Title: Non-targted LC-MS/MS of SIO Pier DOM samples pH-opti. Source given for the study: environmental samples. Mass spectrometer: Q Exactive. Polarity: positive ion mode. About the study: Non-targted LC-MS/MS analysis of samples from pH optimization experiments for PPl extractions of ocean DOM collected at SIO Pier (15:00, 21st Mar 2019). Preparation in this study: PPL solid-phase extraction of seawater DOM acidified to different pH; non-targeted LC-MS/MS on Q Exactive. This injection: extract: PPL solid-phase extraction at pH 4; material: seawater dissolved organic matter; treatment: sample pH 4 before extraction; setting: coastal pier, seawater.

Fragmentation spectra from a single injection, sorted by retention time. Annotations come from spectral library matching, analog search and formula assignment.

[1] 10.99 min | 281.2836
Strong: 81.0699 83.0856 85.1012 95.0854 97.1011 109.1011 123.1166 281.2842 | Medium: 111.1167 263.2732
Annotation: Ion formula C19H37O+; adduct and structure open. Estimated probability 1.00.

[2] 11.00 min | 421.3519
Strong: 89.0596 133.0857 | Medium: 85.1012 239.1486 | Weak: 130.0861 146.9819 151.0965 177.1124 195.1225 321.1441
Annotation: Fragment formulas: 239.1486 C10H23O6+, 195.1225 C8H19O5+, 151.0965 C6H15O4+, 85.1012 C6H13+. Likely formula C23H48O6 ([M+H]+, ion C23H49O6+). Estimated probability 0.98.
Structure candidates for C23H48O6 [M+H]+, most likely first: 2-[2-[2-[2-(2-tridecoxyethoxy)ethoxy]ethoxy]ethoxy]ethanol, CCCCCCCCCCCCCOCCOCCOCCOCCOCCO: 0.30 | CCCCCCC(C)CCCCCOCCOCCOCCOCCOCCO (in silico): 0.03 | other: 0.67

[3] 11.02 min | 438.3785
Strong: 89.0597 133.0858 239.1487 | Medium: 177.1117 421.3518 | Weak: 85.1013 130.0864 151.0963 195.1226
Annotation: Likely formula C23H48O6 ([M+NH4]+, ion C23H52NO6+). Estimated probability 0.98.
Structure candidates for C23H48O6 [M+NH4]+, most likely first: 2-[2-[2-[2-(2-tridecoxyethoxy)ethoxy]ethoxy]ethoxy]ethanol, CCCCCCCCCCCCCOCCOCCOCCOCCOCCO: 0.30 | other: 0.70

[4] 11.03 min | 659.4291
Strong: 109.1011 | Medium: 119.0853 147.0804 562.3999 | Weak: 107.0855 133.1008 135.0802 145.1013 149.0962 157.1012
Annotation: Fragment formulas: 119.0853 C9H11+, 109.1011 C8H13+. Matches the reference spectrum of Fucoxanthin. Formula C42H58O6, ion [M+H]+, structure CC(=O)OC1CC(C)(C)C(=C=CC(C)=CC=CC(C)=CC=CC=C(C)C=CC=C(C)C(=O)CC23OC2(C)CC(O)CC3(C)C)C(C)(O)C1.

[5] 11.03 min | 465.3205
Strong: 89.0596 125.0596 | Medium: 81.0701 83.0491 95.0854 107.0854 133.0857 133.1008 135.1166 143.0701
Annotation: Assigned ions: 125.0596 C7H9O2+, 83.0491 C5H7O+. Ion formula C27H45O6+; adduct and structure open. Estimated probability 0.94.

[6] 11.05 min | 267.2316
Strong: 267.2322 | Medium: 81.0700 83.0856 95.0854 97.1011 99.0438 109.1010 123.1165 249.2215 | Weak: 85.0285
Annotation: Ion formula C17H31O2+; adduct and structure open. Estimated probability 1.00.

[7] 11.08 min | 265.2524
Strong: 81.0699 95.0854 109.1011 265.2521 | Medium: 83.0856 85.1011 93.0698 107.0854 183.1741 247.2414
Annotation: Ion formula C18H33O+; adduct and structure open. Estimated probability 1.00.

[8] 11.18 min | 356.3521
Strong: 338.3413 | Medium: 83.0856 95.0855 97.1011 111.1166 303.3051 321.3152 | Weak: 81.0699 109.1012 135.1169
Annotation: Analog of FA 22:1; mass difference +17.0265, +H3N. Ion formula C22H46NO2+. Probably ammonia added, most simply the ammonium adduct of the same compound; the site is not known. Treat the relationship as a lead only.

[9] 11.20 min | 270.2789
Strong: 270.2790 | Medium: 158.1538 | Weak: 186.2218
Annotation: Ion formula C17H36NO+; adduct and structure open. Estimated probability 1.00.
Structure candidates for C17H35NO [M+H]+, most likely first: N-octylnonanamide, CCCCCCCCNC(=O)CCCCCCCC: 0.21 | other: 0.79

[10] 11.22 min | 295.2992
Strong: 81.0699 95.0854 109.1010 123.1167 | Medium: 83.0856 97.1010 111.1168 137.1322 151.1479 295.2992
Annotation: Likely formula C20H38O ([M+H]+, ion C20H39O+). Estimated probability 0.72.

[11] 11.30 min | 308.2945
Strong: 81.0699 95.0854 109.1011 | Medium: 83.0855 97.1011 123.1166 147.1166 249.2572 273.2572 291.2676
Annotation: Ion formula C20H38NO+; adduct and structure open. Estimated probability 1.00.

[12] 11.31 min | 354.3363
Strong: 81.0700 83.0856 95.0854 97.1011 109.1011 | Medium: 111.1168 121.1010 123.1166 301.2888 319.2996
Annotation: Ion formula C22H44NO2+; adduct and structure open. Estimated probability 0.96.

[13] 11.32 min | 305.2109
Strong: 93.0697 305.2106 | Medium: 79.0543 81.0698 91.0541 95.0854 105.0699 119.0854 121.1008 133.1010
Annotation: Fragment formulas: 93.0697 C7H9+, 91.0541 C7H7+, 81.0698 C6H9+, 79.0543 C6H7+. Ion formula C19H29O3+; adduct and structure open. Estimated probability 0.99.

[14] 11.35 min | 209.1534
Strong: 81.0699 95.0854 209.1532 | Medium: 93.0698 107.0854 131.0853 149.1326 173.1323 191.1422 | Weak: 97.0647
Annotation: Ion formula C13H21O2+; adduct and structure open. Estimated probability 1.00.

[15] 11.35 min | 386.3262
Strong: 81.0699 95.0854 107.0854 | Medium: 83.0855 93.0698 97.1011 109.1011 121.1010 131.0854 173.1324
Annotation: Tentative composition C22H44NO4+. Estimated probability 0.81.

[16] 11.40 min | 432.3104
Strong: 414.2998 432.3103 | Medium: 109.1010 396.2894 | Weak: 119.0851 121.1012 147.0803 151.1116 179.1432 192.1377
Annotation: Ion formula C26H42NO4+; adduct and structure open. Estimated probability 1.00.

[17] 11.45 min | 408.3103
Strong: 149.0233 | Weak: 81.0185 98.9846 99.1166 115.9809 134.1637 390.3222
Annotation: Ion formula C24H42NO4+; adduct and structure open. Estimated probability 1.00.

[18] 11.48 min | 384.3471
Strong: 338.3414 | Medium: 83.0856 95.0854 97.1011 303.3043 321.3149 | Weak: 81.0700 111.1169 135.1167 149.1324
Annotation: Fragments: 338.3414 C22H44NO+, 321.3149 C22H41O+. Likely formula C23H45NO3 ([M+H]+, ion C23H46NO3+). Estimated probability 0.98.
Structure candidates for C23H45NO3 [M+H]+, most likely first: 23-amino-23-oxotricosanoic acid, NC(=O)CCCCCCCCCCCCCCCCCCCCCC(=O)O: 0.14 | other: 0.86

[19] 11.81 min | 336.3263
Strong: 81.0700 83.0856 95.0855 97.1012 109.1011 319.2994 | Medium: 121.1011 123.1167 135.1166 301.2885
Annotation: Main product ions: 319.2994 C22H39O+, 109.1011 C8H13+, 95.0855 C7H11+, 81.0700 C6H9+. Likely formula C22H41NO ([M+H]+, ion C22H42NO+). Estimated probability 0.95.

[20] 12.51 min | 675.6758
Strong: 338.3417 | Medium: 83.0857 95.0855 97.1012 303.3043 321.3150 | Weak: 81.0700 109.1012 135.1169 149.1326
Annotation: Ion formula C44H87N2O2+; adduct and structure open. Estimated probability 0.99.

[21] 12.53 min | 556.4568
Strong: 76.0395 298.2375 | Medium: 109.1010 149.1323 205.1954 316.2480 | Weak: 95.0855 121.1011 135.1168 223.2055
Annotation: Fragment formulas: 316.2480 C17H34NO4+, 298.2375 C17H32NO3+, 76.0395 C2H6NO2+. Ion formula C32H62NO6+; adduct and structure open. Likely class: Carboxylic acids and derivatives. Estimated probability 1.00.

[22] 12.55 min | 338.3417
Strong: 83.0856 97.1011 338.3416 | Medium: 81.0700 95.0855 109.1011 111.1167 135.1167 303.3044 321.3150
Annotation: Peaks explained: 321.3150 C22H41O+, 303.3044 C22H39+, 97.1011 C7H13+, 95.0855 C7H11+, 83.0856 C6H11+, 81.0700 C6H9+. Ion formula C22H44NO+; adduct and structure open. May be an in-source fragment. Estimated probability 1.00.

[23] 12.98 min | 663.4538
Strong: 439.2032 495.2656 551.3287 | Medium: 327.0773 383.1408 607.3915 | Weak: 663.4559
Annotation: Losses: C4H8 (butene) to 607.3915. Tris(2,4-di-tert-butylphenyl)phosphate, C42H63O4P, [M+H]+, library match (level 2). SMILES c1cc(C(C)(C)C)cc(C(C)(C)C)c1OP(=O)(Oc1ccc(C(C)(C)C)cc1C(C)(C)C)Oc1ccc(C(C)(C)C)cc1C(C)(C)C

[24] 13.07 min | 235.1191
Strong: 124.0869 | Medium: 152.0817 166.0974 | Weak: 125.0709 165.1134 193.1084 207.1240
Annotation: Fragments: 207.1240 C10H15N4O+, 166.0974 C8H12N3O+, 165.1134 C8H13N4+, 152.0817 C7H10N3O+, 125.0709 C6H9N2O+, 124.0869 C6H10N3+. Tentative composition C11H15N4O2+. Estimated probability 0.51.

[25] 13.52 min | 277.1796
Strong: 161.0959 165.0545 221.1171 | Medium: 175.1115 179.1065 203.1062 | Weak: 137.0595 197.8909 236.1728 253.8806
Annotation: Ion formula C17H25O3+; adduct and structure open. Estimated probability 1.00.

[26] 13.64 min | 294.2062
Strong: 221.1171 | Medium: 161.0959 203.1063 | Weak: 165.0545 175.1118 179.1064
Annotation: Ion formula C17H28NO3+; adduct and structure open. Estimated probability 1.00.
